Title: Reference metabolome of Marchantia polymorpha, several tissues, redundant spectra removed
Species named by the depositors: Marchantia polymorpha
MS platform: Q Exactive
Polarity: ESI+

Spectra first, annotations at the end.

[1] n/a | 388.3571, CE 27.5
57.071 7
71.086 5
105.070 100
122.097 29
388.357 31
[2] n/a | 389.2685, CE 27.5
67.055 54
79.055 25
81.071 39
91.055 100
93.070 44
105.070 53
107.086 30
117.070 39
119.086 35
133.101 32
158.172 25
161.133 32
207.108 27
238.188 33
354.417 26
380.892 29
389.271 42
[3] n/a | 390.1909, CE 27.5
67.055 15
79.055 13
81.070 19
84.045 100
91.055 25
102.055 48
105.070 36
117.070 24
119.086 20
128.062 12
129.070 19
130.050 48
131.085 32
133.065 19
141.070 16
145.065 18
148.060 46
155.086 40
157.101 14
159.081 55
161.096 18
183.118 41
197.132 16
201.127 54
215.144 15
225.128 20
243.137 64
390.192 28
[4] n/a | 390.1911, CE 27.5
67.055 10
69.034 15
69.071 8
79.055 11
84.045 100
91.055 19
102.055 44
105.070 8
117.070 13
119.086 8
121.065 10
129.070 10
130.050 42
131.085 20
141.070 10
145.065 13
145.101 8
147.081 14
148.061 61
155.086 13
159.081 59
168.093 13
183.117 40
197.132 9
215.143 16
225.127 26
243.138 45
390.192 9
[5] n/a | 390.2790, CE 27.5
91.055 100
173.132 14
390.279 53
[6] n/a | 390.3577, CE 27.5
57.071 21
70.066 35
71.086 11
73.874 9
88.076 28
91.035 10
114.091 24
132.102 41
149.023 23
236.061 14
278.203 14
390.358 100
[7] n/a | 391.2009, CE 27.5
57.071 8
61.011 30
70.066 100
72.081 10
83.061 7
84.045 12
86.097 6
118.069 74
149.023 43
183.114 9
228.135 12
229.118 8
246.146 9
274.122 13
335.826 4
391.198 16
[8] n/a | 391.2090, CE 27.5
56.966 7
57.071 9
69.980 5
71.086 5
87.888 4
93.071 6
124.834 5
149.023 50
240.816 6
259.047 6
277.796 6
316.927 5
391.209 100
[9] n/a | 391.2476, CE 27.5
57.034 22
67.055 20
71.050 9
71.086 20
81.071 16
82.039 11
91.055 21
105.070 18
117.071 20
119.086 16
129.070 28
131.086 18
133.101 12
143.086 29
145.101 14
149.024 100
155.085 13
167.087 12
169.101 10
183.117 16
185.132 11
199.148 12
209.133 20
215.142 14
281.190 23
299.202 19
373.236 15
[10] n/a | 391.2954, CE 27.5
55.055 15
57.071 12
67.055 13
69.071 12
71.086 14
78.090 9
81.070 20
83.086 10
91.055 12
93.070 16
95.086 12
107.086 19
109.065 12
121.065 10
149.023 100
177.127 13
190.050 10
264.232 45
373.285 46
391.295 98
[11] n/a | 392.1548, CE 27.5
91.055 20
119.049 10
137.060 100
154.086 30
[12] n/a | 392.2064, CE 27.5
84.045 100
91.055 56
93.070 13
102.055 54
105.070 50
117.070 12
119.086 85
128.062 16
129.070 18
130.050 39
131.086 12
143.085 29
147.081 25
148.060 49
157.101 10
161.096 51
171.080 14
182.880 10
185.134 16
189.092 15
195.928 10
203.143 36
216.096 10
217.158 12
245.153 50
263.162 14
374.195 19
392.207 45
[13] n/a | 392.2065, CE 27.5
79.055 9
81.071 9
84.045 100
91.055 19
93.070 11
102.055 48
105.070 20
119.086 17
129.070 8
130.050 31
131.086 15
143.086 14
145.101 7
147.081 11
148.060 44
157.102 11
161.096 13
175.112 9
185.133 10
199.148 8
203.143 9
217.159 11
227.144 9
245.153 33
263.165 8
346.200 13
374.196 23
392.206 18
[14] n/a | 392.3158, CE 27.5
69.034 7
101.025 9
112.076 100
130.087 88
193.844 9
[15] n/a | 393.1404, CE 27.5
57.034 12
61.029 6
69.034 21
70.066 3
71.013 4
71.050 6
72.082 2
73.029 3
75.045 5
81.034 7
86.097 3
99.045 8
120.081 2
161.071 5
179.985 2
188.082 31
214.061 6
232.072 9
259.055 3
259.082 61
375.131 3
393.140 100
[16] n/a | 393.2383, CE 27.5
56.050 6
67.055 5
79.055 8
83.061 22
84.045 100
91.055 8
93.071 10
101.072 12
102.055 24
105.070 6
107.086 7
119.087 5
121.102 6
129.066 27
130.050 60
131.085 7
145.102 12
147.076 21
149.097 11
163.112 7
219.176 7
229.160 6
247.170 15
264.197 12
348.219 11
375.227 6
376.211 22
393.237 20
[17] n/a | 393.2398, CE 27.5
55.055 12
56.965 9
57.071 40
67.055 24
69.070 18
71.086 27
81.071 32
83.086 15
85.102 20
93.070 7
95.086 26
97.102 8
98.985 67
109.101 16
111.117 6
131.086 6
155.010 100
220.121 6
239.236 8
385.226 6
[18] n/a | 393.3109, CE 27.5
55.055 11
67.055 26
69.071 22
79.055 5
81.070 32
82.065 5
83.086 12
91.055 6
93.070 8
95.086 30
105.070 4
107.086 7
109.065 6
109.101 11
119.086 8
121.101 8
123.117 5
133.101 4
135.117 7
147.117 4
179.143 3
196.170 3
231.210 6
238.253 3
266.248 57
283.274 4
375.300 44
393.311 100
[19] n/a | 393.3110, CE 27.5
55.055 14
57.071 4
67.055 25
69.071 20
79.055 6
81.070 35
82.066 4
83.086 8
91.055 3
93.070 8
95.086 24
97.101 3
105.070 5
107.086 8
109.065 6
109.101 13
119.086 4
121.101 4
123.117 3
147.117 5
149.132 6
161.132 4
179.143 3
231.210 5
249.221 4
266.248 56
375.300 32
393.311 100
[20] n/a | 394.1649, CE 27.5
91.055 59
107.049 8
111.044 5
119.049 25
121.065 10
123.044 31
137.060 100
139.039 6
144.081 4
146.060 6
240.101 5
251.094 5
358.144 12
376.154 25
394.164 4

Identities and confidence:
1 (388.3571): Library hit: C(CCCCCCCCCC)CCCCCCC(=O)NCCc1ccccc1; C26H45NO; [M+H]+. Chain isomers are possible.
Annotated peaks: 57.071 C4H9+; 71.086 C5H11+; 105.070 C8H9+; 122.097 C8H12N+; 388.357 precursor
2 (389.2685): Ion formula C24H37O4+; adduct and structure open.
Chance of each structure for C24H36O4 [M+H]+: CC1(CCCCCCCCCCc2ccccc2)CC2(C)OC(=O)CC2OO1: 0.05; CCC=CCC=CCC=CCC=CCC=CCCCCOC(=O)CCC(=O)O: 0.04; other: 0.91
Annotated peaks: 67.055 C5H7+; 79.055 C6H7+; 81.071 C6H9+; 91.055 C7H7+; 93.070 C7H9+; 105.070 C8H9+; 107.086 C8H11+; 117.070 C9H9+; 119.086 C9H11+; 133.101 C10H13+; 161.133 C12H17+; 389.271 precursor
3 (390.1909): Ion formula C21H28NO6+; adduct and structure open.
Annotated peaks: 67.055 C5H7+; 79.055 C6H7+; 81.070 C6H9+; 84.045 C4H6NO+; 91.055 C7H7+; 102.055 C4H8NO2+; 105.070 C8H9+; 117.070 C9H9+; 119.086 C9H11+; 128.062 C10H8+•; 129.070 C10H9+; 130.050 C5H8NO3+; 131.085 C10H11+; 133.065 C9H9O+; 141.070 C11H9+; 145.065 C10H9O+; 148.060 C5H10NO4+; 155.086 C12H11+; 159.081 C11H11O+; 161.096 C11H13O+; 183.118 C14H15+; 215.144 C15H19O+; 225.128 C16H17O+; 390.192 precursor
4 (390.1911): Ion formula C21H28NO6+; adduct and structure open.
Annotated peaks: 67.055 C5H7+; 69.034 C4H5O+; 69.071 C5H9+; 79.055 C6H7+; 84.045 C4H6NO+; 91.055 C7H7+; 102.055 C4H8NO2+; 105.070 C8H9+; 117.070 C9H9+; 119.086 C9H11+; 121.065 C8H9O+; 129.070 C10H9+; 130.050 C5H8NO3+; 131.085 C10H11+; 141.070 C11H9+; 145.065 C10H9O+; 145.101 C11H13+; 147.081 C10H11O+; 148.061 C5H10NO4+; 155.086 C12H11+; 159.081 C11H11O+; 168.093 C13H12+•; 183.117 C14H15+; 197.132 C15H17+; 215.143 C15H19O+; 225.127 C16H17O+; 243.138 C16H19O2+; 390.192 precursor
5 (390.2790): Ion formula C27H36NO+; adduct and structure open.
Annotated peaks: 91.055 C7H7+; 173.132 C13H17+; 390.279 precursor
6 (390.3577): Precursor ion composition C22H48NO4+; no structure assigned.
Annotated peaks: 57.071 C4H9+; 71.086 C5H11+; 390.358 precursor
7 (391.2009): C16H31N4O5S+; most likely C16H30N4O5S as [M+H]+. No structure assigned.
Chance of each structure for C16H30N4O5S [M+H]+: CNC(CCSC)C(=O)NC(CCC(N)=O)C(=O)NC(C(=O)O)C(C)C (in silico): 0.12; other: 0.88
Annotated peaks: 57.071 C4H9+; 61.011 C2H5S+; 70.066 C4H8N+; 72.081 C4H10N+; 83.061 C4H7N2+; 84.045 C4H6NO+; 86.097 C5H12N+; 118.069 C5H12NS+; 149.023 C8H5O3+; 183.114 C9H15N2O2+; 228.135 C10H18N3O3+; 229.118 C10H17N2O4+; 246.146 C10H20N3O4+; 391.198 precursor
8 (391.2090): Unassigned.
9 (391.2476): Ion formula C23H35O5+; adduct and structure open.
Annotated peaks: 57.034 C3H5O+; 67.055 C5H7+; 71.050 C4H7O+; 71.086 C5H11+; 81.071 C6H9+; 91.055 C7H7+; 105.070 C8H9+; 117.071 C9H9+; 119.086 C9H11+; 129.070 C10H9+; 131.086 C10H11+; 133.101 C10H13+; 143.086 C11H11+; 145.101 C11H13+; 149.024 C8H5O3+; 167.087 C13H11+; 169.101 C13H13+; 183.117 C14H15+; 185.132 C14H17+; 199.148 C15H19+; 209.133 C16H17+; 281.190 C20H25O+; 299.202 C20H27O2+ (loss of C3H8O3)
10 (391.2954): Ion formula C23H39N2O3+; adduct and structure open.
Annotated peaks: 55.055 C4H7+; 57.071 C4H9+; 67.055 C5H7+; 69.071 C5H9+; 71.086 C5H11+; 81.070 C6H9+; 83.086 C6H11+; 91.055 C7H7+; 93.070 C7H9+; 95.086 C7H11+; 107.086 C8H11+; 109.065 C7H9O+; 121.065 C8H9O+; 149.023 C8H5O3+; 177.127 C12H17O+; 190.050 C10H8NO3+; 391.295 precursor
11 (392.1548): The ion is best explained as C16H26NO10+.
Annotated peaks: 91.055 C7H7+; 119.049 C8H7O+; 137.060 C8H9O2+; 154.086 C8H12NO2+
12 (392.2064): Ion formula C21H30NO6+; adduct and structure open.
Annotated peaks: 84.045 C4H6NO+; 91.055 C7H7+; 93.070 C7H9+; 102.055 C4H8NO2+; 105.070 C8H9+; 117.070 C9H9+; 119.086 C9H11+; 128.062 C10H8+•; 129.070 C10H9+; 130.050 C5H8NO3+; 131.086 C10H11+; 143.085 C11H11+; 147.081 C10H11O+; 148.060 C5H10NO4+; 157.101 C12H13+; 161.096 C11H13O+; 185.134 C14H17+; 189.092 C12H13O2+; 203.143 C14H19O+; 217.158 C15H21O+; 245.153 C16H21O2+; 392.207 precursor
13 (392.2065): Ion formula C21H30NO6+; adduct and structure open.
Annotated peaks: 79.055 C6H7+; 81.071 C6H9+; 84.045 C4H6NO+; 91.055 C7H7+; 93.070 C7H9+; 102.055 C4H8NO2+; 105.070 C8H9+; 119.086 C9H11+; 129.070 C10H9+; 130.050 C5H8NO3+; 131.086 C10H11+; 143.086 C11H11+; 145.101 C11H13+; 147.081 C10H11O+; 148.060 C5H10NO4+; 157.102 C12H13+; 161.096 C11H13O+; 175.112 C12H15O+; 185.133 C14H17+; 199.148 C15H19+; 203.143 C14H19O+; 217.159 C15H21O+; 227.144 C16H19O+; 245.153 C16H21O2+; 263.165 C16H23O3+; 374.196 C21H28NO5+ (loss of H2O); 392.206 precursor
14 (392.3158): Ion formula C24H42NO3+; adduct and structure open.
Annotated peaks: 69.034 C4H5O+; 112.076 C6H10NO+; 130.087 C6H12NO2+
15 (393.1404): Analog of Riboflavin (Cc1cc2nc3c(=O)[nH]c(=O)nc-3n(CC(O)C(O)C(O)CO)c2cc1C); mass difference +15.9949, +O. 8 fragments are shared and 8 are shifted. Formula C17H20N4O7, [M+H]+. Suggests an extra oxygen (hydroxylated or oxidized form). The formula is firmer than the structure.
Annotated peaks: 57.034 C3H5O+; 61.029 C2H5O2+; 69.034 C4H5O+; 71.013 C3H3O2+; 71.050 C4H7O+; 73.029 C3H5O2+; 75.045 C3H7O2+; 81.034 C5H5O+; 99.045 C5H7O2+; 161.071 C9H9N2O+; 188.082 C10H10N3O+; 214.061 C11H8N3O2+; 232.072 C11H10N3O3+; 375.131 C17H19N4O6+ (loss of H2O); 393.140 precursor
16 (393.2383): C21H33N2O5+; most likely C21H32N2O5 as [M+H]+. No structure assigned.
Annotated peaks: 56.050 C3H6N+; 67.055 C5H7+; 79.055 C6H7+; 83.061 C4H7N2+; 84.045 C4H6NO+; 91.055 C7H7+; 93.071 C7H9+; 101.072 C4H9N2O+; 102.055 C4H8NO2+; 105.070 C8H9+; 107.086 C8H11+; 119.087 C9H11+; 121.102 C9H13+; 129.066 C5H9N2O2+; 130.050 C5H8NO3+; 131.085 C10H11+; 145.102 C11H13+; 147.076 C5H11N2O3+; 149.097 C10H13O+; 163.112 C11H15O+; 219.176 C15H23O+; 229.160 C16H21O+; 247.170 C16H23O2+; 264.197 C16H26NO2+; 348.219 C20H30NO4+ (loss of CH3NO); 393.237 precursor
17 (393.2398): Ion formula C19H38O6P+; adduct and structure open. Class: Glycerophospholipids.
Chance of each structure for C19H37O6P [M+H]+: CPA(16:0/0:0), CCCCCCCCCCCCCCCC(=O)OCC1COP(=O)(O)O1: 0.30; other: 0.70
Annotated peaks: 55.055 C4H7+; 57.071 C4H9+; 67.055 C5H7+; 69.070 C5H9+; 71.086 C5H11+; 81.071 C6H9+; 83.086 C6H11+; 85.102 C6H13+; 93.070 C7H9+; 95.086 C7H11+; 97.102 C7H13+; 98.985 H4O4P+; 109.101 C8H13+; 111.117 C8H15+; 131.086 C10H11+; 155.010 C3H8O5P+
18 (393.3109): Ion formula C23H41N2O3+; adduct and structure open.
Annotated peaks: 55.055 C4H7+; 67.055 C5H7+; 69.071 C5H9+; 79.055 C6H7+; 81.070 C6H9+; 82.065 C5H8N+; 83.086 C6H11+; 91.055 C7H7+; 93.070 C7H9+; 95.086 C7H11+; 105.070 C8H9+; 107.086 C8H11+; 109.065 C7H9O+; 109.101 C8H13+; 119.086 C9H11+; 121.101 C9H13+; 123.117 C9H15+; 133.101 C10H13+; 135.117 C10H15+; 147.117 C11H15+; 179.143 C12H19O+; 196.170 C12H22NO+; 238.253 C16H32N+; 266.248 C17H32NO+; 393.311 precursor
19 (393.3110): Ion formula C23H41N2O3+; adduct and structure open.
Annotated peaks: 55.055 C4H7+; 57.071 C4H9+; 67.055 C5H7+; 69.071 C5H9+; 79.055 C6H7+; 81.070 C6H9+; 82.066 C5H8N+; 83.086 C6H11+; 91.055 C7H7+; 93.070 C7H9+; 95.086 C7H11+; 97.101 C7H13+; 105.070 C8H9+; 107.086 C8H11+; 109.065 C7H9O+; 109.101 C8H13+; 119.086 C9H11+; 121.101 C9H13+; 123.117 C9H15+; 147.117 C11H15+; 149.132 C11H17+; 161.132 C12H17+; 179.143 C12H19O+; 249.221 C17H29O+; 266.248 C17H32NO+; 393.311 precursor
20 (394.1649): Tentative composition C23H24NO5+.
Annotated peaks: 91.055 C7H7+; 107.049 C7H7O+; 111.044 C6H7O2+; 119.049 C8H7O+; 121.065 C8H9O+; 123.044 C7H7O2+; 137.060 C8H9O2+; 139.039 C7H7O3+; 144.081 C10H10N+; 146.060 C9H8NO+; 358.144 C23H20NO3+ (loss of 2 H2O); 376.154 C23H22NO4+ (loss of H2O); 394.164 precursor
